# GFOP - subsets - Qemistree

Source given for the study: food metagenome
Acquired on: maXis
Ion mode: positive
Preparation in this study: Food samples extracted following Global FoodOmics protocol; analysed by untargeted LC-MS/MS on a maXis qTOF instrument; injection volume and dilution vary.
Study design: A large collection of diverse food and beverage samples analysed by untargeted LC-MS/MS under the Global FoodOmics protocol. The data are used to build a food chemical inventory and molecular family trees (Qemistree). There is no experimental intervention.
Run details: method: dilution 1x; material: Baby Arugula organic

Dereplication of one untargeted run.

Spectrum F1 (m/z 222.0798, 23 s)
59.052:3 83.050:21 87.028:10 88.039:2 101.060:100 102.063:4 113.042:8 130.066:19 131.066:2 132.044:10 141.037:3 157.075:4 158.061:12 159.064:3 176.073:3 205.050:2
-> Ion formula C8H16NO4S+; adduct and structure open. Confidence 0.97.
Peaks:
83.050: C5H7O+
101.060: C5H9O2+
113.042: C6H9S+
132.044: C8H6NO+ loss of H10O3S

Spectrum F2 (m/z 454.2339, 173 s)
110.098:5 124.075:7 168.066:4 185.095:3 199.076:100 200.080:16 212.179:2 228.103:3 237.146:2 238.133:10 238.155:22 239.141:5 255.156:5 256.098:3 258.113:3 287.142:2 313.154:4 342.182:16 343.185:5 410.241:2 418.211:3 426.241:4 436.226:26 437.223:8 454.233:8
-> Ion C25H32N3O5+; neutral C25H31N3O5, RDBE 12; structure open.
Peaks:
124.075: C7H10NO+
199.076: C13H11O2+
238.133: C15H16N3+
238.155: C12H20N3O2+
342.182: C19H24N3O3+
436.226: C25H30N3O4+ loss of H2O
454.233: C25H32N3O5+ (precursor)

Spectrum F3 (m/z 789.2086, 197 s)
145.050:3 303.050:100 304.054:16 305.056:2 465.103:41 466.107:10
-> Ion formula C33H41O22+; adduct and structure open. Class: Flavonoids. Confidence 0.99.
Peaks:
303.050: C15H11O7+
465.103: C21H21O12+

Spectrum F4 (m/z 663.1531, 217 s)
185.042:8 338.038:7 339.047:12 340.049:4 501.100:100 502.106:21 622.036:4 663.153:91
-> [M+Na]+ of C28H32O17: Isorhamnetin-3,7-di-O-glucoside, COc1cc(-c2oc3cc(OC4OC(CO)C(O)C(O)C4O)cc(O)c3c(=O)c2OC2OC(CO)C(O)C(O)C2O)ccc1O, or an isomer much like it. Class: Flavonoids. Confidence 0.95.
Ranked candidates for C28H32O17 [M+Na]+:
Isorhamnetin-3,7-di-O-glucoside, COc1cc(-c2oc3cc(OC4OC(CO)C(O)C(O)C4O)cc(O)c3c(=O)c2OC2OC(CO)C(O)C(O)C2O)ccc1O 11%
COc1ccc(-c2cc(=O)c3c(O)c(OC4OC(CO)C(O)C(O)C4O)c(O)c(OC4OC(CO)C(O)C(O)C4O)c3o2)cc1 5%
COc1cc(-c2oc3cc(O)cc(O)c3c(=O)c2OC2OC(CO)C(O)C(O)C2O)ccc1OC1OC(CO)C(O)C(O)C1O 4%
other 80%
Peaks:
185.042: C6H10NaO5+
339.047: C16H12NaO7+
501.100: C22H22NaO12+
663.153: C28H32NaO17+ (precursor)

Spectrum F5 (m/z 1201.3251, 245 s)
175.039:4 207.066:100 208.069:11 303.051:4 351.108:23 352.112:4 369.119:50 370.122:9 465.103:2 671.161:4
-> Likely formula C55H60O30 ([M+H]+, ion C55H61O30+). Confidence 0.94.
Ranked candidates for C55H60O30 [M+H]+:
COc1cc(C=CC(=O)OCC2OC(Oc3cc(-c4oc5cc(O)cc(O)c5c(=O)c4OC4OC(CO)C(O)C(O)C4OC(=O)C=Cc4cc(OC)c(O)c(OC)c4)ccc3OC3OC(CO)C(O)C(O)C3O)C(O)C(O)C2O)cc(OC)c1O 15%
COc1cc(C=CC(=O)OCC2OC(OC3C(Oc4c(-c5ccc(O)c(O)c5)oc5cc(O)cc(O)c5c4=O)OC(COC4OC(CO)C(O)C(O)C4OC(=O)C=Cc4cc(OC)c(O)c(OC)c4)C(O)C3O)C(O)C(O)C2O)cc(OC)c1O 4%
other 81%
Peaks:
207.066: C11H11O4+
303.051: C15H11O7+
351.108: C17H19O8+
369.119: C17H21O9+

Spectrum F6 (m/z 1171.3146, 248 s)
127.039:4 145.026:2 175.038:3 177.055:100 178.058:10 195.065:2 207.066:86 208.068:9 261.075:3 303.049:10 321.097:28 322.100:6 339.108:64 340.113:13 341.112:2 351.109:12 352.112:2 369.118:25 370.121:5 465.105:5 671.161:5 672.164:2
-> Likely formula C54H58O29 ([M+H]+, ion C54H59O29+). Confidence 0.91.
Peaks:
127.039: C6H7O3+
177.055: C10H9O3+
207.066: C11H11O4+
321.097: C16H17O7+
339.108: C16H19O8+
351.109: C17H19O8+
369.118: C17H21O9+
465.105: C21H21O12+
671.161: C32H31O16+

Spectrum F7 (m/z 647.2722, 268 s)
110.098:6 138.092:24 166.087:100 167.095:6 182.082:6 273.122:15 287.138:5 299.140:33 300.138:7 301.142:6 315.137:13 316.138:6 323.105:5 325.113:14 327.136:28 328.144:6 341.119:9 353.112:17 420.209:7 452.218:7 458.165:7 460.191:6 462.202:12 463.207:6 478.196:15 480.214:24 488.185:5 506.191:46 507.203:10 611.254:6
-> No confident match or formula.

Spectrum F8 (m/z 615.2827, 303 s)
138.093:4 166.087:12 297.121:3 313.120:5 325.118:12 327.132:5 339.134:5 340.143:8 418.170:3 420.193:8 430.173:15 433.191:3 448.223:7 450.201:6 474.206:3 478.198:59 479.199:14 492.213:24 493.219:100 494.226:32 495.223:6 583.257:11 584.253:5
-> Likely formula C34H38N4O7 ([M+H]+, ion C34H39N4O7+). Confidence 0.94.
Peaks:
166.087: C9H12NO2+
313.120: C17H17N2O4+
325.118: C18H17N2O4+
339.134: C19H19N2O4+
420.193: C24H26N3O4+
430.173: C22H26N2O7+•
448.223: C26H30N3O4+
478.198: C26H28N3O6+
492.213: C27H30N3O6+
493.219: C27H31N3O6+•
583.257: C33H35N4O6+ loss of CH4O

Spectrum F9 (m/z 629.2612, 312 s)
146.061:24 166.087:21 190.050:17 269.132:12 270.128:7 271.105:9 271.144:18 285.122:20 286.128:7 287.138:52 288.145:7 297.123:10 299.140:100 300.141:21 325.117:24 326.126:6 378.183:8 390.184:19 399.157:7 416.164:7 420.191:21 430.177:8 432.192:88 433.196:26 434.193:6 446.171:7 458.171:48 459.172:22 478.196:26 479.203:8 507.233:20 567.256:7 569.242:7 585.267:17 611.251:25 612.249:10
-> Likely formula C34H36N4O8 ([M+H]+, ion C34H37N4O8+). Confidence 0.98.
Ranked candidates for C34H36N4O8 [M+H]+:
C=CC1=C(C)C(=Cc2[nH]c(C3c4[nH]c(Cc5[nH]c(C=O)c(C)c5CCO)c(C)c4C(=O)C3C(=O)O)c(CCC(=O)O)c2C)NC1=O (in silico) 20%
other 80%
Peaks:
146.061: C9H8NO+
166.087: C9H12NO2+
190.050: C10H8NO3+
269.132: C21H17+
270.128: C20H16N+
271.105: C10H15N4O5+
271.144: C16H19N2O2+
285.122: C13H19NO6+•
287.138: C16H19N2O3+
288.145: C13H22NO6+
297.123: C17H17N2O3+
299.140: C17H19N2O3+
325.117: C18H17N2O4+
378.183: C22H24N3O3+
399.157: C21H23N2O6+
420.191: C24H26N3O4+
430.177: C25H24N3O4+
432.192: C25H26N3O4+
446.171: C25H24N3O5+
458.171: C26H24N3O5+
478.196: C26H28N3O6+
569.242: C32H33N4O6+ loss of C2H4O2
611.251: C34H35N4O7+ loss of H2O

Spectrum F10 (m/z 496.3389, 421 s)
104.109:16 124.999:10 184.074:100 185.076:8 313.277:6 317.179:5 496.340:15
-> Ion formula C24H51NO7P+; adduct and structure open. Confidence 0.99.
Peaks:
184.074: C5H15NO4P+
496.340: C24H51NO7P+ (precursor)

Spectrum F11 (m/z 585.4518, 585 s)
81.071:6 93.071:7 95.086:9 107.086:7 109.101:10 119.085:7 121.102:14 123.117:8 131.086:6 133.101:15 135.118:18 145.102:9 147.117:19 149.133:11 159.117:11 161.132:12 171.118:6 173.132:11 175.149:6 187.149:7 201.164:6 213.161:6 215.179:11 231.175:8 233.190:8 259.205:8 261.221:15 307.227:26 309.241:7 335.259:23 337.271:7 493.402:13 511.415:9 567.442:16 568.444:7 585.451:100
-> Ion formula C37H61O5+; adduct and structure open. Confidence 1.00.
Peaks:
81.071: C6H9+
93.071: C7H9+
95.086: C7H11+
107.086: C8H11+
109.101: C8H13+
119.085: C9H11+
121.102: C9H13+
123.117: C9H15+
131.086: C10H11+
133.101: C10H13+
135.118: C10H15+
145.102: C11H13+
147.117: C11H15+
149.133: C11H17+
159.117: C12H15+
161.132: C12H17+
171.118: C13H15+
173.132: C13H17+
175.149: C13H19+
187.149: C14H19+
201.164: C15H21+
215.179: C16H23+
231.175: C16H23O+
233.190: C16H25O+
259.205: C18H27O+
261.221: C18H29O+
307.227: C19H31O3+
335.259: C21H35O3+
493.402: C34H53O2+ loss of C3H8O3
511.415: C34H55O3+ loss of C3H6O2
567.442: C37H59O4+ loss of H2O
585.451: C37H61O5+ (precursor)

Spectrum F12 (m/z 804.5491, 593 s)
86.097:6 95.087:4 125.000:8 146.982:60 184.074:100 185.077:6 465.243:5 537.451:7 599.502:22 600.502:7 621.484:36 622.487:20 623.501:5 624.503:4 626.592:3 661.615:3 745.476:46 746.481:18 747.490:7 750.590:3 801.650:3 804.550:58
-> Ion formula C44H80NNaO8P+; adduct and structure open. Class: Glycerophospholipids. Confidence 0.98.
Peaks:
86.097: C5H12N+
146.982: C2H5NaO4P+
465.243: C25H38O6P+
745.476: C41H71NaO8P+ loss of C3H9N
804.550: C44H80NNaO8P+ (precursor)
